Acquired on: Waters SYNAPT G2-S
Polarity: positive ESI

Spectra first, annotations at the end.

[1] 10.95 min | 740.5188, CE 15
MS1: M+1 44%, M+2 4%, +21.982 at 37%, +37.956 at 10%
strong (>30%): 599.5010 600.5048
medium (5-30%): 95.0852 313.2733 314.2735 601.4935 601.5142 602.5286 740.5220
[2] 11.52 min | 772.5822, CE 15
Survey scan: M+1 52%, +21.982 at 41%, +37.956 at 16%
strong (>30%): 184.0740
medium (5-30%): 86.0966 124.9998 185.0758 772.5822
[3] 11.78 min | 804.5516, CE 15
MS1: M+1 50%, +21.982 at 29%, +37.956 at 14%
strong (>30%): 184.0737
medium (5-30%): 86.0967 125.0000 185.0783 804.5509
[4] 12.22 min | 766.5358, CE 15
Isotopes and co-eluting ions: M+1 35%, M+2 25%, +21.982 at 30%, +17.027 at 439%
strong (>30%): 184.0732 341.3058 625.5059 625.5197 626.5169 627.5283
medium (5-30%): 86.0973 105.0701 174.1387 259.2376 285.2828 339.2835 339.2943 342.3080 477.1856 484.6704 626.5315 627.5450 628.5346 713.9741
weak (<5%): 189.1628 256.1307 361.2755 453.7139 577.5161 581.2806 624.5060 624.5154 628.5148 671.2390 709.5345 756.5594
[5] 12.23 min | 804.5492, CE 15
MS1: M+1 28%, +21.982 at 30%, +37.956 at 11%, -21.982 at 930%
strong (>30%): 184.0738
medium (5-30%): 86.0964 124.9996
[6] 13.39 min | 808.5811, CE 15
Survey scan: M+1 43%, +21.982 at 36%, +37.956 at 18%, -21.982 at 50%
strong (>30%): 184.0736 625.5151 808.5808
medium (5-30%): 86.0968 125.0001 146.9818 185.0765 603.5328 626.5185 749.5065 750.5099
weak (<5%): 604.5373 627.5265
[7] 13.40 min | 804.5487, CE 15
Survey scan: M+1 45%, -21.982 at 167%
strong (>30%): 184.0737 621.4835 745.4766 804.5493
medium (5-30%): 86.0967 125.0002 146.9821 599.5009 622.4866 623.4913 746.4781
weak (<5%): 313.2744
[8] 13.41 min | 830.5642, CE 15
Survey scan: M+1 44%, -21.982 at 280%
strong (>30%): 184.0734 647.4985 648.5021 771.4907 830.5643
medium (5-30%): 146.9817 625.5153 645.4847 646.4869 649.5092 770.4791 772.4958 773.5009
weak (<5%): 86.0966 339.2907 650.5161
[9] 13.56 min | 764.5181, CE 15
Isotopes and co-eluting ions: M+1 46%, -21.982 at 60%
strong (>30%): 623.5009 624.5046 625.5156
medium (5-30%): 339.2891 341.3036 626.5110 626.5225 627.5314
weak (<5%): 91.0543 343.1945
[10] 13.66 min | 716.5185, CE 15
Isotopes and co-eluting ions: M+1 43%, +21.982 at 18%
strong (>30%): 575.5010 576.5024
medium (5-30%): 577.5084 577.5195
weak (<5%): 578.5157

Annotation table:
1 (740.5188): PE 36:4, C41H74NO8P, [M+H]+; phosphatidylethanolamine by its class-specific fragments.
Assigned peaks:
740.5220 C41H75NO8P+ (precursor)
313.2733 C19H37O3+
95.0852 C7H11+
2 (772.5822): Ion formula C43H83NO8P+; adduct and structure open. Class: Glycerophospholipids.
Assigned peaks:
772.5822 C43H83NO8P+ (precursor)
184.0740 C5H15NO4P+
124.9998 C2H6O4P+
86.0966 C5H12N+
3 (804.5516): phosphatidylcholine; PC 38:7; C46H78NO8P; [M+H]+. Sum composition; the individual chains are not resolved.
Assigned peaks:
804.5509 C46H79NO8P+ (precursor)
184.0737 C5H15NO4P+
125.0000 C2H6O4P+
86.0967 C5H12N+
4 (766.5358): Ion formula C43H77NO8P+; adduct and structure open. Class: Glycerophospholipids. (p = 0.99).
Assigned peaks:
626.5315 C37H73NO4P+
626.5169 C40H68NO4+
625.5197 C41H69O4+
624.5154 C37H71NO4P+
361.2755 C23H37O3+
341.3058 C21H41O3+
256.1307 C9H23NO5P+
184.0732 C5H15NO4P+
105.0701 C8H9+
86.0973 C5H12N+
5 (804.5492): PC 38:7, C46H78NO8P, [M+H]+; phosphatidylcholine by its class-specific fragments.
Assigned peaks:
184.0738 C5H15NO4P+
124.9996 C2H6O4P+
86.0964 C5H12N+
6 (808.5811): Ion formula C44H84NNaO8P+; adduct and structure open. Class: Glycerophospholipids. This ion alone may not settle the call. (p = 0.90).
Assigned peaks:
808.5808 C44H84NNaO8P+ (precursor)
603.5328 C37H72NaO4+
146.9818 C2H5NaO4P+
86.0968 C5H12N+
7 (804.5487): Ion formula C44H80NNaO8P+; adduct and structure open. Class: Glycerophospholipids. (p = 0.98).
Assigned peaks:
804.5493 C44H80NNaO8P+ (precursor)
745.4766 C41H71NaO8P+
599.5009 C37H68NaO4+
313.2744 C19H37O3+
146.9821 C2H5NaO4P+
86.0967 C5H12N+
8 (830.5642): Lipid PC 38:5 (C46H82NO8P, [M+Na]+); chains and positions are not fixed. (p = 0.93).
Assigned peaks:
830.5643 C46H82NNaO8P+ (precursor)
339.2907 C21H39O3+
146.9817 C2H5NaO4P+
86.0966 C5H12N+
9 (764.5181): Lipid PE 36:3 (C41H76NO8P, [M+Na]+); chains and positions are not fixed. This ion alone may not settle the call.
Assigned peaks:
627.5314 C39H72NaO4+
623.5009 C39H68NaO4+
91.0543 C7H7+
10 (716.5185): PE 34:2, C39H74NO8P, [M+H]+; phosphatidylethanolamine by its class-specific fragments.
Assigned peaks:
578.5157 C36H68NO4+
577.5195 C37H69O4+
